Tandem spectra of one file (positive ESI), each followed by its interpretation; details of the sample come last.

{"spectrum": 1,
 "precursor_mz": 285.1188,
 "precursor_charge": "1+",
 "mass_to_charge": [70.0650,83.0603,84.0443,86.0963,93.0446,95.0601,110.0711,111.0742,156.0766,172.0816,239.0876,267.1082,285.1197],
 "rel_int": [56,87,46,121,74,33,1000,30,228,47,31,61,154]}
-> Ion C11H17N4O5+, likely [M+H]+ of C11H16N4O5; structure open. Confidence 0.97. tR 20 s.
Candidates for C11H16N4O5 [M+H]+, with the chance of each: Glutamylhistidine, NC(CCC(=O)O)C(=O)NC(Cc1c[nH]cn1)C(=O)O 0.22; not listed 0.78
Assigned peaks: 70.0650 C4H8N+; 83.0603 C4H7N2+; 84.0443 C4H6NO+; 86.0963 C5H12N+; 93.0446 C5H5N2+; 110.0711 C5H8N3+; 156.0766 C6H10N3O2+; 267.1082 C11H15N4O4+ (H2O lost); 285.1197 C11H17N4O5+ (precursor)

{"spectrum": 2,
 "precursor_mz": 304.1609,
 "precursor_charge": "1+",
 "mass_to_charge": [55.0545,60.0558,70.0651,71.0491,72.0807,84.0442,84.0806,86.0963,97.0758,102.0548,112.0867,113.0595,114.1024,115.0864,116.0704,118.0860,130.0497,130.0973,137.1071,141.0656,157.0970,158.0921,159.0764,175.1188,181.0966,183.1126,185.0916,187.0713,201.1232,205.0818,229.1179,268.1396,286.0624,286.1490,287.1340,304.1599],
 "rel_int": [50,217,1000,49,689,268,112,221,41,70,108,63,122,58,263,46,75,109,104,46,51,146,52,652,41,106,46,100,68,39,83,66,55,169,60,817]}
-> Ion C11H22N5O5+, likely [M+H]+ of C11H21N5O5; structure open. Confidence 0.90. tR 23 s.
Candidates for C11H21N5O5 [M+H]+, with the chance of each: gamma-Glutamylarginine, N=C(N)NCCCC(NC(=O)CCC(N)C(=O)O)C(=O)O 0.10; not listed 0.90
Assigned peaks: 55.0545 C4H7+; 70.0651 C4H8N+; 71.0491 C4H7O+; 72.0807 C4H10N+; 84.0442 C4H6NO+; 84.0806 C5H10N+; 86.0963 C5H12N+; 97.0758 C5H9N2+; 102.0548 C4H8NO2+; 112.0867 C5H10N3+; 113.0595 C6H9O2+; 114.1024 C5H12N3+; 115.0864 C5H11N2O+; 116.0704 C5H10NO2+; 118.0860 C5H12NO2+; 130.0497 C5H8NO3+; 130.0973 C5H12N3O+; 137.1071 C8H13N2+; 141.0656 C6H9N2O2+; 157.0970 C7H13N2O2+; 158.0921 C6H12N3O2+; 159.0764 C6H11N2O3+; 175.1188 C6H15N4O2+; 181.0966 C9H13N2O2+; 183.1126 C9H15N2O2+; 185.0916 C8H13N2O3+; 187.0713 C7H11N2O4+; 201.1232 C9H17N2O3+; 229.1179 C10H17N2O4+ (CH5N3O lost); 268.1396 C11H18N5O3+ (2 H2O lost); 287.1340 C11H19N4O5+ (NH3 lost); 304.1599 C11H22N5O5+ (precursor)

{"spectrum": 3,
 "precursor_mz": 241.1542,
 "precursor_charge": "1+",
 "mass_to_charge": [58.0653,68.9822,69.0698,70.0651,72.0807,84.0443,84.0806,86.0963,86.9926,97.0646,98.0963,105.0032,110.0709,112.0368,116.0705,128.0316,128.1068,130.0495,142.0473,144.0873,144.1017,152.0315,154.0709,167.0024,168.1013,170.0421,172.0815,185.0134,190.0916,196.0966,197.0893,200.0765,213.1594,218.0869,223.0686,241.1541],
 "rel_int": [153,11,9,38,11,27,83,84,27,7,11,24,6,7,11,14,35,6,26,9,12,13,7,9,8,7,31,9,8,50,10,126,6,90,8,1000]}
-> The ion is C12H21N2O3+. Another ion of the same compound would help confirm this. Confidence 0.90. tR 25 s.
Assigned peaks: 58.0653 C3H8N+; 69.0698 C5H9+; 70.0651 C4H8N+; 72.0807 C4H10N+; 84.0443 C4H6NO+; 84.0806 C5H10N+; 86.0963 C5H12N+; 97.0646 C6H9O+; 98.0963 C6H12N+; 116.0705 C5H10NO2+; 128.1068 C7H14NO+; 144.1017 C7H14NO2+ (C5H7NO lost); 168.1013 C9H14NO2+ (C3H7NO lost); 196.0966 C10H14NO3+ (C2H7N lost); 241.1541 C12H21N2O3+ (precursor)

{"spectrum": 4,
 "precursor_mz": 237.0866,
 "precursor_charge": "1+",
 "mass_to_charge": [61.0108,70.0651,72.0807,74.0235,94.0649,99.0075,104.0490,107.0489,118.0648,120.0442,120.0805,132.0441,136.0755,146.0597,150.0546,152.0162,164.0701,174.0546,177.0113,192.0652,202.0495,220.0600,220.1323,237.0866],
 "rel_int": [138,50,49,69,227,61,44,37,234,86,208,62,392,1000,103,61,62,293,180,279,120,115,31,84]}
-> Formylkynurenine, C11H12N2O4, [M+H]+, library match (level 2). SMILES NC(CC(=O)c1ccccc1NC=O)C(=O)O. tR 43 s.
Assigned peaks: 70.0651 C4H8N+; 74.0235 C2H4NO2+; 94.0649 C6H8N+; 99.0075 C4H3O3+; 104.0490 C7H6N+; 118.0648 C8H8N+; 120.0442 C7H6NO+ (piece *c1ccccc1NC=O); 132.0441 C8H6NO+; 136.0755 C8H10NO+; 146.0597 C9H8NO+ (C2H5NO3 lost); 150.0546 C8H8NO2+ (piece *C(=O)c1ccccc1NC=O); 164.0701 C9H10NO2+ (piece *CC(=O)c1ccccc1NC=O); 174.0546 C10H8NO2+ (CH5NO2 lost); 192.0652 C10H10NO3+ (CH3NO lost); 202.0495 C11H8NO3+ (H2O + NH3 lost); 220.0600 C11H10NO4+ (NH3 lost); 237.0866 C11H13N2O4+ (precursor)

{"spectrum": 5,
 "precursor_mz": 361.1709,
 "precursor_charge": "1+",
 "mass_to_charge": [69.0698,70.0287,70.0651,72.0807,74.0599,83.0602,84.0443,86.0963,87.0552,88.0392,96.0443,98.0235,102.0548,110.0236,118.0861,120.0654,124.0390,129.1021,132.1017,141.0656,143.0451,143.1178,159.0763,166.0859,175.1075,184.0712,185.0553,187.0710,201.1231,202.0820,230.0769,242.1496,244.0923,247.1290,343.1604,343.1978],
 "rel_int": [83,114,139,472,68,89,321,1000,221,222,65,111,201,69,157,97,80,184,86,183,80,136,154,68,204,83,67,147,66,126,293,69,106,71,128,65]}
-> Ion C14H25N4O7+, likely [M+H]+ of C14H24N4O7; structure open. Confidence 0.92. tR 52 s.
Assigned peaks: 69.0698 C5H9+; 70.0287 C3H4NO+; 70.0651 C4H8N+; 72.0807 C4H10N+; 74.0599 C3H8NO+; 83.0602 C4H7N2+; 84.0443 C4H6NO+; 86.0963 C5H12N+; 87.0552 C3H7N2O+; 88.0392 C3H6NO2+; 96.0443 C5H6NO+; 98.0235 C4H4NO2+; 102.0548 C4H8NO2+; 110.0236 C5H4NO2+; 118.0861 C5H12NO2+; 120.0654 C4H10NO3+; 124.0390 C6H6NO2+; 129.1021 C6H13N2O+; 132.1017 C6H14NO2+; 141.0656 C6H9N2O2+; 143.0451 C5H7N2O3+; 143.1178 C7H15N2O+; 159.0763 C6H11N2O3+; 166.0859 C9H12NO2+; 175.1075 C7H15N2O3+; 184.0712 C7H10N3O3+; 185.0553 C7H9N2O4+; 187.0710 C7H11N2O4+; 201.1231 C9H17N2O3+; 202.0820 C7H12N3O4+; 230.0769 C8H12N3O5+; 242.1496 C11H20N3O3+; 244.0923 C9H14N3O5+; 247.1290 C10H19N2O5+; 343.1604 C14H23N4O6+ (H2O lost)

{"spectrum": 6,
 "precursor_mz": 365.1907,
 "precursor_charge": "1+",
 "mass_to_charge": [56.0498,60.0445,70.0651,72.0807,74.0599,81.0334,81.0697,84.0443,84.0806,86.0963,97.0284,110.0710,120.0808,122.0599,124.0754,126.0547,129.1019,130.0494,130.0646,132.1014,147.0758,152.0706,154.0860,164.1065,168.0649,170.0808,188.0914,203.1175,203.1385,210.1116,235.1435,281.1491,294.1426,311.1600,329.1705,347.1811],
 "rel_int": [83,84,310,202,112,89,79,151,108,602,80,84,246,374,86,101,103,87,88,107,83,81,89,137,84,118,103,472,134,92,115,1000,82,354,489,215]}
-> Ion C15H29N2O8+, likely [M+H]+ of C15H28N2O8; structure open. Likely class: Carboxylic acids and derivatives. Confidence 0.94. tR 63 s.
Assigned peaks: 56.0498 C3H6N+; 60.0445 C2H6NO+; 70.0651 C4H8N+; 72.0807 C4H10N+; 74.0599 C3H8NO+; 81.0334 C5H5O+; 81.0697 C6H9+; 84.0443 C4H6NO+; 84.0806 C5H10N+; 86.0963 C5H12N+; 97.0284 C5H5O2+; 120.0808 C8H10N+; 122.0599 C7H8NO+; 124.0754 C7H10NO+; 126.0547 C6H8NO2+; 129.1019 C6H13N2O+; 130.0494 C5H8NO3+; 130.0646 C9H8N+; 132.1014 C6H14NO2+; 147.0758 C5H11N2O3+; 152.0706 C8H10NO2+; 154.0860 C8H12NO2+; 164.1065 C10H14NO+; 168.0649 C8H10NO3+; 170.0808 C8H12NO3+; 188.0914 C8H14NO4+; 203.1175 C12H15N2O+; 203.1385 C9H19N2O3+; 235.1435 C13H19N2O2+; 281.1491 C14H21N2O4+ (CH8O4 lost); 311.1600 C15H23N2O5+ (3 H2O lost); 329.1705 C15H25N2O6+ (2 H2O lost); 347.1811 C15H27N2O7+ (H2O lost)

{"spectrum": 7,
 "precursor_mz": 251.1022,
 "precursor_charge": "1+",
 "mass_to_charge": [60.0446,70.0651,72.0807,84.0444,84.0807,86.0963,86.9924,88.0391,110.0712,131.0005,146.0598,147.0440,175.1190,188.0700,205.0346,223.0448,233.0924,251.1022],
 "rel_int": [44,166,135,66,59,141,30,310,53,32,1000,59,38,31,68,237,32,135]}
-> The ion is C12H15N2O4+. Confidence 0.96. tR 84 s.
Assigned peaks: 60.0446 C2H6NO+; 70.0651 C4H8N+; 72.0807 C4H10N+; 84.0444 C4H6NO+; 84.0807 C5H10N+; 88.0391 C3H6NO2+; 146.0598 C9H8NO+; 147.0440 C9H7O2+; 251.1022 C12H15N2O4+ (precursor)

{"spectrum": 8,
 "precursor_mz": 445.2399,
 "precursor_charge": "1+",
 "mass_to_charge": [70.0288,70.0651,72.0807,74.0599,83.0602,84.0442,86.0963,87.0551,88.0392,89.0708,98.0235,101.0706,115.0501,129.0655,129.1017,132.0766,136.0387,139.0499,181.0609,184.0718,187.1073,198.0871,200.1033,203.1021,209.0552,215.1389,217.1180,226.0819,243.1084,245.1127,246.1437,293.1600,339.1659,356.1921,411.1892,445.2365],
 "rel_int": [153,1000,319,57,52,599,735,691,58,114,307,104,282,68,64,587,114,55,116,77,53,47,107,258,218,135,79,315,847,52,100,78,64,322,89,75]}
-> Ion C18H33N6O7+, likely [M+H]+ of C18H32N6O7; structure open. Confidence 0.99. tR 94 s.
Assigned peaks: 70.0288 C3H4NO+; 70.0651 C4H8N+; 72.0807 C4H10N+; 74.0599 C3H8NO+; 83.0602 C4H7N2+; 84.0442 C4H6NO+; 86.0963 C5H12N+; 87.0551 C3H7N2O+; 88.0392 C3H6NO2+; 89.0708 C3H9N2O+; 98.0235 C4H4NO2+; 101.0706 C4H9N2O+; 115.0501 C4H7N2O2+; 129.0655 C5H9N2O2+; 129.1017 C6H13N2O+; 132.0766 C4H10N3O2+; 136.0387 C7H6NO2+; 139.0499 C6H7N2O2+; 181.0609 C8H9N2O3+; 184.0718 C7H10N3O3+; 187.1073 C8H15N2O3+; 198.0871 C8H12N3O3+; 200.1033 C8H14N3O3+; 203.1021 C8H15N2O4+; 209.0552 C9H9N2O4+; 215.1389 C10H19N2O3+; 217.1180 C9H17N2O4+; 226.0819 C9H12N3O4+; 243.1084 C9H15N4O4+; 246.1437 C10H20N3O4+; 293.1600 C14H21N4O3+; 339.1659 C15H23N4O5+; 356.1921 C15H26N5O5+ (C3H7NO2 lost); 445.2365 C18H33N6O7+ (precursor)

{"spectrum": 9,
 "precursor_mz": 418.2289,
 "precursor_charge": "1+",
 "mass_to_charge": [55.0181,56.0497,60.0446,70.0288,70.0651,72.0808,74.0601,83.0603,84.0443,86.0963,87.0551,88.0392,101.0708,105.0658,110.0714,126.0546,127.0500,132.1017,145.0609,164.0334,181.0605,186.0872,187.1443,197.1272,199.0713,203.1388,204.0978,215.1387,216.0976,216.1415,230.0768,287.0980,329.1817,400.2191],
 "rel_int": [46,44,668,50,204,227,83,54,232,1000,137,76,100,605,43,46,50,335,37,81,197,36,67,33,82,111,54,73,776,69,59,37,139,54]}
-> Ion C17H32N5O7+, likely [M+H]+ of C17H31N5O7; structure open. Confidence 0.99. tR 98 s.
Candidates for C17H31N5O7 [M+H]+, with the chance of each: CC(C)CC(NC(=O)C(CCC(N)=O)NC(=O)C(N)CO)C(=O)NC(C)C(=O)O (in silico) 0.15; not listed 0.85
Assigned peaks: 55.0181 C3H3O+; 56.0497 C3H6N+; 60.0446 C2H6NO+; 70.0288 C3H4NO+; 70.0651 C4H8N+; 72.0808 C4H10N+; 74.0601 C3H8NO+; 83.0603 C4H7N2+; 84.0443 C4H6NO+; 86.0963 C5H12N+; 87.0551 C3H7N2O+; 88.0392 C3H6NO2+; 101.0708 C4H9N2O+; 105.0658 C3H9N2O2+; 110.0714 C5H8N3+; 126.0546 C6H8NO2+; 127.0500 C5H7N2O2+; 132.1017 C6H14NO2+; 164.0334 C8H6NO3+; 181.0605 C8H9N2O3+; 187.1443 C9H19N2O2+; 199.0713 C8H11N2O4+; 203.1388 C9H19N2O3+; 204.0978 C7H14N3O4+; 215.1387 C10H19N2O3+; 216.0976 C8H14N3O4+; 230.0768 C8H12N3O5+; 329.1817 C14H25N4O5+ (C3H7NO2 lost); 400.2191 C17H30N5O6+ (H2O lost)

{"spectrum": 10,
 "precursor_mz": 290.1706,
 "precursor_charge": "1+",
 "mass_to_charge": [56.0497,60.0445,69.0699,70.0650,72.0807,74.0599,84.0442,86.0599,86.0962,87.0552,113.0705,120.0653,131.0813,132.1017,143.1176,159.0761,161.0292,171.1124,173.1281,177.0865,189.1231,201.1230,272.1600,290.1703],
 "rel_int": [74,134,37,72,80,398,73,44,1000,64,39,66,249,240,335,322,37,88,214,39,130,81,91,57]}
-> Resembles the [M+H]+ spectrum of Ser-Ile (CCC(C)C(NC(=O)C(N)CO)C(=O)O, m/z 219.1339); the precursor differs by +C3H5NO. So [M+H]+ of C12H23N3O5. The scaffold is a hypothesis. tR 102 s.
Assigned peaks: 56.0497 C3H6N+; 60.0445 C2H6NO+; 69.0699 C5H9+; 70.0650 C4H8N+; 72.0807 C4H10N+; 74.0599 C3H8NO+; 84.0442 C4H6NO+; 86.0962 C5H12N+; 87.0552 C3H7N2O+; 120.0653 C4H10NO3+; 131.0813 C5H11N2O2+; 132.1017 C6H14NO2+; 143.1176 C7H15N2O+; 159.0761 C6H11N2O3+; 171.1124 C8H15N2O2+; 173.1281 C8H17N2O2+; 189.1231 C8H17N2O3+; 201.1230 C9H17N2O3+ (C3H7NO2 lost); 272.1600 C12H22N3O4+ (H2O lost); 290.1703 C12H24N3O5+ (precursor)

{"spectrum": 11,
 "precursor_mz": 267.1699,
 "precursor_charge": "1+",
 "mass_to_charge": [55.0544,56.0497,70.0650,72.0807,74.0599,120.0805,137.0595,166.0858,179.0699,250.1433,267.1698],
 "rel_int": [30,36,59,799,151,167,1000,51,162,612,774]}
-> The ion is C14H23N2O3+. Confidence 1.00. tR 118 s.
Assigned peaks: 70.0650 C4H8N+; 72.0807 C4H10N+; 74.0599 C3H8NO+; 120.0805 C8H10N+; 137.0595 C8H9O2+; 166.0858 C9H12NO2+; 179.0699 C10H11O3+ (C4H12N2 lost); 250.1433 C14H20NO3+ (NH3 lost); 267.1698 C14H23N2O3+ (precursor)

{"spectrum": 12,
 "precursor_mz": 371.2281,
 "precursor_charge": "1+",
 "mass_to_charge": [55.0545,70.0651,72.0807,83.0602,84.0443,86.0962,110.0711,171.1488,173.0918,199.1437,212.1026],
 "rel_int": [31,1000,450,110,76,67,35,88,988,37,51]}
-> Ion C17H31N4O5+, likely [M+H]+ of C17H30N4O5; structure open. Confidence 0.98. tR 121 s.
Candidates for C17H30N4O5 [M+H]+, with the chance of each: CC(C)C(N)C(=O)NC(C(=O)N1CCCC1C(=O)NCC(=O)O)C(C)C (in silico) 0.17; not listed 0.83
Assigned peaks: 70.0651 C4H8N+; 72.0807 C4H10N+; 83.0602 C4H7N2+; 84.0443 C4H6NO+; 86.0962 C5H12N+; 171.1488 C9H19N2O+; 173.0918 C7H13N2O3+; 212.1026 C9H14N3O3+

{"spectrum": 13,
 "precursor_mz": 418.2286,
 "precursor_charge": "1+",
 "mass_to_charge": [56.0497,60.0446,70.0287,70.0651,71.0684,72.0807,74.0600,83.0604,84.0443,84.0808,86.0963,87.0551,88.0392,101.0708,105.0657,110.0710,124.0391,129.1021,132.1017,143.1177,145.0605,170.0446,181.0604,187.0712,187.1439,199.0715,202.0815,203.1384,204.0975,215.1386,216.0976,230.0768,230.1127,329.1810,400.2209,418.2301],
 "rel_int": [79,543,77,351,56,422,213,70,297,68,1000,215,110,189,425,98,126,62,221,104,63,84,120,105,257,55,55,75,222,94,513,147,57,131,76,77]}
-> Ion C17H32N5O7+, likely [M+H]+ of C17H31N5O7; structure open. Confidence 0.96. tR 122 s.
Candidates for C17H31N5O7 [M+H]+, with the chance of each: CC(C)CC(NC(=O)C(CCC(N)=O)NC(=O)C(N)CO)C(=O)NC(C)C(=O)O (in silico) 0.15; not listed 0.85
Assigned peaks: 56.0497 C3H6N+; 60.0446 C2H6NO+; 70.0287 C3H4NO+; 70.0651 C4H8N+; 72.0807 C4H10N+; 74.0600 C3H8NO+; 83.0604 C4H7N2+; 84.0443 C4H6NO+; 84.0808 C5H10N+; 86.0963 C5H12N+; 87.0551 C3H7N2O+; 88.0392 C3H6NO2+; 101.0708 C4H9N2O+; 105.0657 C3H9N2O2+; 110.0710 C5H8N3+; 124.0391 C6H6NO2+; 129.1021 C6H13N2O+; 132.1017 C6H14NO2+; 143.1177 C7H15N2O+; 145.0605 C5H9N2O3+; 170.0446 C7H8NO4+; 181.0604 C8H9N2O3+; 187.0712 C7H11N2O4+; 187.1439 C9H19N2O2+; 199.0715 C8H11N2O4+; 202.0815 C7H12N3O4+; 203.1384 C9H19N2O3+; 204.0975 C7H14N3O4+; 215.1386 C10H19N2O3+; 216.0976 C8H14N3O4+; 230.0768 C8H12N3O5+; 230.1127 C9H16N3O4+; 329.1810 C14H25N4O5+ (C3H7NO2 lost); 418.2301 C17H32N5O7+ (precursor)

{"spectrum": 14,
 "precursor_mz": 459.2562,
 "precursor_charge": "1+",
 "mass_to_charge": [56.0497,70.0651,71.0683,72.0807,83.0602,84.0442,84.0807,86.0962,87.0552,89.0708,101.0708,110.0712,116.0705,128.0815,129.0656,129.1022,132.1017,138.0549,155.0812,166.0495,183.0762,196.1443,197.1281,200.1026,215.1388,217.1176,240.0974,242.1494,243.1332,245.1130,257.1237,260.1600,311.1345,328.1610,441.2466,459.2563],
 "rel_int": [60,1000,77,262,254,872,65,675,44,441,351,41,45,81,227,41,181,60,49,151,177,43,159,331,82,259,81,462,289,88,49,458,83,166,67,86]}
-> Ion C19H35N6O7+, likely [M+H]+ of C19H34N6O7; structure open. Confidence 0.98. tR 124 s.
Candidates for C19H34N6O7 [M+H]+, with the chance of each: CC(C)CC(NC(=O)C(CCC(N)=O)NC(=O)C(CCC(N)=O)NC(=O)C(C)N)C(=O)O (in silico) 0.15; CCC(C)C(NC(=O)C(CCC(N)=O)NC(=O)C(CCC(N)=O)NC(=O)C(C)N)C(=O)O (in silico) 0.05; not listed 0.80
Assigned peaks: 56.0497 C3H6N+; 70.0651 C4H8N+; 72.0807 C4H10N+; 83.0602 C4H7N2+; 84.0442 C4H6NO+; 84.0807 C5H10N+; 86.0962 C5H12N+; 87.0552 C3H7N2O+; 89.0708 C3H9N2O+; 101.0708 C4H9N2O+; 110.0712 C5H8N3+; 116.0705 C5H10NO2+; 128.0815 C5H10N3O+; 129.0656 C5H9N2O2+; 129.1022 C6H13N2O+; 132.1017 C6H14NO2+; 138.0549 C7H8NO2+; 155.0812 C7H11N2O2+; 166.0495 C8H8NO3+; 183.0762 C8H11N2O3+; 196.1443 C10H18N3O+; 197.1281 C10H17N2O2+; 200.1026 C8H14N3O3+; 215.1388 C10H19N2O3+; 217.1176 C9H17N2O4+; 240.0974 C10H14N3O4+; 242.1494 C11H20N3O3+; 243.1332 C11H19N2O4+; 245.1130 C10H17N2O5+; 257.1237 C10H17N4O4+; 260.1600 C11H22N3O4+; 311.1345 C13H19N4O5+; 328.1610 C13H22N5O5+; 459.2563 C19H35N6O7+ (precursor)

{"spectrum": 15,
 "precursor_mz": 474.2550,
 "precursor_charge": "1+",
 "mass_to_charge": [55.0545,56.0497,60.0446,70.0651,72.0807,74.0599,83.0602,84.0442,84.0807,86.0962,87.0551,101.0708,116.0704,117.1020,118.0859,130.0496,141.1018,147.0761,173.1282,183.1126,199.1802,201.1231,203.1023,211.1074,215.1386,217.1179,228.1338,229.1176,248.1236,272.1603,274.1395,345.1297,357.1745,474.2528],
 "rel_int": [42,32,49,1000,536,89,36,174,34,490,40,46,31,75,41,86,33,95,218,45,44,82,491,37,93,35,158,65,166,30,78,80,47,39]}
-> Ion C20H36N5O8+, likely [M+H]+ of C20H35N5O8; structure open. Confidence 0.93. tR 127 s.
Assigned peaks: 55.0545 C4H7+; 60.0446 C2H6NO+; 70.0651 C4H8N+; 72.0807 C4H10N+; 74.0599 C3H8NO+; 84.0442 C4H6NO+; 86.0962 C5H12N+; 101.0708 C4H9N2O+; 117.1020 C5H13N2O+; 118.0859 C5H12NO2+; 130.0496 C5H8NO3+; 147.0761 C5H11N2O3+; 173.1282 C8H17N2O2+; 183.1126 C9H15N2O2+; 199.1802 C11H23N2O+; 201.1231 C9H17N2O3+; 203.1023 C8H15N2O4+; 215.1386 C10H19N2O3+; 228.1338 C10H18N3O3+; 229.1176 C10H17N2O4+; 248.1236 C9H18N3O5+; 274.1395 C11H20N3O5+; 345.1297 C14H21N2O8+; 474.2528 C20H36N5O8+ (precursor)

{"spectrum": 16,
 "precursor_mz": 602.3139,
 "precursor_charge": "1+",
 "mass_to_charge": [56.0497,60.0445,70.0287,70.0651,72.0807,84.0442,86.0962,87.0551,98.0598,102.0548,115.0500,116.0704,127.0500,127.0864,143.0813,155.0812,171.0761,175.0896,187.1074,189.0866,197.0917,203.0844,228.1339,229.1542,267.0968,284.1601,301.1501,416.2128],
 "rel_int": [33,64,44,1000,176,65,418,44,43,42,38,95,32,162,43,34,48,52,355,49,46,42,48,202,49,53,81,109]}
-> Ion C25H44N7O10+, likely [M+H]+ of C25H43N7O10; structure open. Confidence 0.93. tR 131 s.
Assigned peaks: 60.0445 C2H6NO+; 70.0287 C3H4NO+; 70.0651 C4H8N+; 72.0807 C4H10N+; 84.0442 C4H6NO+; 86.0962 C5H12N+; 87.0551 C3H7N2O+; 98.0598 C5H8NO+; 102.0548 C4H8NO2+; 116.0704 C5H10NO2+; 127.0864 C6H11N2O+; 143.0813 C6H11N2O2+; 171.0761 C7H11N2O3+; 187.1074 C8H15N2O3+; 189.0866 C7H13N2O4+; 197.0917 C9H13N2O3+; 203.0844 C16H11+; 228.1339 C10H18N3O3+; 229.1542 C11H21N2O3+; 267.0968 C12H15N2O5+; 284.1601 C13H22N3O4+; 301.1501 C12H21N4O5+; 416.2128 C17H30N5O7+

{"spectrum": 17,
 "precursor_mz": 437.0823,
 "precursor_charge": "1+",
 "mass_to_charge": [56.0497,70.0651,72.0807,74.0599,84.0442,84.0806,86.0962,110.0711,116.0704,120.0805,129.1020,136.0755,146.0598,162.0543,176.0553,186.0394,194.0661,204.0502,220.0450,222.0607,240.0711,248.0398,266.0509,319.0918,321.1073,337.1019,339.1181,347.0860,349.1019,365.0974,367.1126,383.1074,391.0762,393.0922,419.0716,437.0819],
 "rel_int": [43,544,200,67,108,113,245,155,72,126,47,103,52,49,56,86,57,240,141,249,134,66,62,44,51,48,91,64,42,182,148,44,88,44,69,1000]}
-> Ion C18H17N2O11+; neutral C18H16N2O11, RDBE 12; structure open. tR 132 s.
Assigned peaks: 56.0497 C3H6N+; 70.0651 C4H8N+; 72.0807 C4H10N+; 74.0599 C3H8NO+; 84.0442 C4H6NO+; 84.0806 C5H10N+; 116.0704 C5H10NO2+; 120.0805 C8H10N+; 136.0755 C8H10NO+; 146.0598 C9H8NO+; 162.0543 C9H8NO2+; 176.0553 C6H10NO5+; 186.0394 C7H8NO5+; 204.0502 C7H10NO6+; 220.0450 C7H10NO7+; 248.0398 C8H10NO8+; 266.0509 C8H12NO9+; 319.0918 C15H15N2O6+; 321.1073 C15H17N2O6+; 337.1019 C15H17N2O7+ (C3O4 lost); 347.0860 C16H15N2O7+ (C2H2O4 lost); 349.1019 C16H17N2O7+ (C2O4 lost); 365.0974 C16H17N2O8+ (C2O3 lost); 391.0762 C17H15N2O9+ (CH2O2 lost); 393.0922 C17H17N2O9+ (CO2 lost); 419.0716 C18H15N2O10+ (H2O lost); 437.0819 C18H17N2O11+ (precursor)

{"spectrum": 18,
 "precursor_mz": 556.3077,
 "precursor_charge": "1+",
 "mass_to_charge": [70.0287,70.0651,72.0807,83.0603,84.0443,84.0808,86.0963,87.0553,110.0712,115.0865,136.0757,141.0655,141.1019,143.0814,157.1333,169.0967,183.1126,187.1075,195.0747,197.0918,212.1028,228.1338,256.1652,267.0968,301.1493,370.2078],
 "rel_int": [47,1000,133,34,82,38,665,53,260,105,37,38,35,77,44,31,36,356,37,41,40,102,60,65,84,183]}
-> Ion C24H42N7O8+, likely [M+H]+ of C24H41N7O8; structure open. Confidence 0.99. tR 132 s.
Candidates for C24H41N7O8 [M+H]+, with the chance of each: CC(C)CC(NC(=O)C(C)NC(=O)C(C)N)C(=O)NC(CC(N)=O)C(=O)N1CCCC1C(=O)NC(C)C(=O)O (in silico) 0.16; not listed 0.84
Assigned peaks: 70.0287 C3H4NO+; 70.0651 C4H8N+; 72.0807 C4H10N+; 84.0443 C4H6NO+; 86.0963 C5H12N+; 87.0553 C3H7N2O+; 110.0712 C5H8N3+; 115.0865 C5H11N2O+; 143.0814 C6H11N2O2+; 157.1333 C8H17N2O+; 187.1075 C8H15N2O3+; 197.0918 C9H13N2O3+; 228.1338 C10H18N3O3+; 256.1652 C12H22N3O3+; 267.0968 C12H15N2O5+; 301.1493 C12H21N4O5+; 370.2078 C16H28N5O5+

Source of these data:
Source: Mus musculus
MS platform: Q Exactive
Preparation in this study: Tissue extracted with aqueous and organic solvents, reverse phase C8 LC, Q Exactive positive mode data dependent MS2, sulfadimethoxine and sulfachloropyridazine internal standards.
Treatment: uninfected control
Time: 12 days post infection
Material: small intestine contents
Method: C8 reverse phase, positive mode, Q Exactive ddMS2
Title: Mice GIMap Small-Intestine Positive
